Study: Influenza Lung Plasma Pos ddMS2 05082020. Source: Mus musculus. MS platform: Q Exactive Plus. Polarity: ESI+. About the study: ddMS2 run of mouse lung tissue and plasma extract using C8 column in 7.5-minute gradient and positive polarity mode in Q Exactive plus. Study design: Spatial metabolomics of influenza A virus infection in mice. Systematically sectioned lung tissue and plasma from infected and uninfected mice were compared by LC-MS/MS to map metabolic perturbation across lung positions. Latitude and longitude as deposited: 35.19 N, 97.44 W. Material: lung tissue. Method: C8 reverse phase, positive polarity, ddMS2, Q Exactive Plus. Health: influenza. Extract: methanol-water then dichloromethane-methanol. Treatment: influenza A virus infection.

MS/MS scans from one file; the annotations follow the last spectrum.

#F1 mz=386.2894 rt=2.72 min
57.071 16 C4H9+
60.082 14 C3H10N+
67.055 14 C5H7+
70.072 14
72.081 19 C4H10N+
79.055 11 C6H7+
81.070 17 C6H9+
84.081 41 C5H10N+
85.029 94 C4H5O2+
91.055 12 C7H7+
93.071 12 C7H9+
95.086 19 C7H11+
105.071 10 C8H9+
130.086 16 C6H12NO2+
184.074 28 C9H12O4+•
323.316 13
326.197 25
386.290 100 C21H40NO5+ precursor
#F2 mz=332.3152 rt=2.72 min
57.071 11 C4H9+
70.066 11 C4H8N+
71.086 5 C5H11+
85.102 3 C6H13+
88.076 39 C4H10NO+
102.092 4 C5H12NO+
132.102 2 C6H14NO2+
150.113 7
270.279 16 C17H36NO+ (loss of C2H6O2)
314.305 1
332.316 100 C19H42NO3+ precursor
#F3 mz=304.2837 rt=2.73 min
56.050 13 C3H6N+
57.071 23 C4H9+
58.066 9 C3H8N+
60.045 2 C2H6NO+
68.050 1 C4H6N+
71.086 14 C5H11+
74.061 13 C3H8NO+
85.102 7 C6H13+
86.061 2 C4H8NO+
88.076 16 C4H10NO+
104.071 1
113.060 1 C6H9O2+ (loss of C11H29NO)
118.087 5 C5H12NO2+ (loss of C12H26O)
122.081 23 C4H12NO3+ (loss of C13H26)
256.264 5 C16H34NO+ (loss of CH4O2)
304.285 100 C17H38NO3+ precursor
#F4 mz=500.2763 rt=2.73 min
62.061 66 C2H8NO+
67.055 53 C5H7+
79.055 51 C6H7+
81.071 49 C6H9+
91.055 61 C7H7+
93.070 40 C7H9+
95.086 29 C7H11+
98.985 26 H4O4P+
105.070 35 C8H9+
111.044 38 C6H7O2+
117.070 44 C9H9+
131.086 48 C10H11+
184.074 30 C5H15NO4P+
187.148 29 C14H19+
201.164 30 C15H21+
267.211 37 C20H27+
285.221 47 C20H29O+
359.259 100 C23H35O3+ (loss of C2H8NO4P)
#F5 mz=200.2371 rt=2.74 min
57.071 100 C4H9+ (loss of C9H21N)
71.086 70 C5H11+ (loss of C8H19N)
85.102 37 C6H13+ (loss of C7H17N)
200.238 81 C13H30N+ precursor
#F6 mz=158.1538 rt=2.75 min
57.071 12 C4H9+ (loss of C5H11NO)
102.092 37 C5H12NO+ (loss of C4H8)
158.154 100 C9H20NO+ precursor
#F7 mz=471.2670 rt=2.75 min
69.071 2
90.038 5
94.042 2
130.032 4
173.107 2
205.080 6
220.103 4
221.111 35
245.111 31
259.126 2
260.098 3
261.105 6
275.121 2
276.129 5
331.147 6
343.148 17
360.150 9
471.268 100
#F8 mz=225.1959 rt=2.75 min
55.055 8 C4H7+ (loss of C9H18N2O)
61.040 18
83.086 16 C6H11+ (*C1CCCCC1)
100.112 38 C6H14N+ (*NC1CCCCC1)
143.118 12 C7H15N2O+ (*NC(=O)NC1CCCCC1)
225.196 100 C13H25N2O+ precursor

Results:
F1 (386.2894): Level 3: CAR 14:1;O | C21H39NO5 | [M+H]+.
F2 (332.3152): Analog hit: Lauryldiethanolamine | CCCCCCCCCCCCN(CCO)CCO | [M+H]+ | delta +58.0419 | +C3H6O. That gives C19H41NO3 ([M+H]+). The link is tentative.
F3 (304.2837): The ion is C17H38NO3+. Class: Organonitrogen compounds.
F4 (500.2763): The ion is C25H43NO7P+. Class: Glycerophospholipids.
F5 (200.2371): The ion is C13H30N+. Class: Organonitrogen compounds.
F6 (158.1538): Ion C9H20NO+, likely [M+H]+ of C9H19NO; structure open.
F7 (471.2670): Unknown.
F8 (225.1959): Putatively Dicyclohexylurea (C13H24N2O, [M+H]+): O=C(NC1CCCCC1)NC1CCCCC1. Belongs to Organic acids and derivatives > Organic carbonic acids and derivatives.
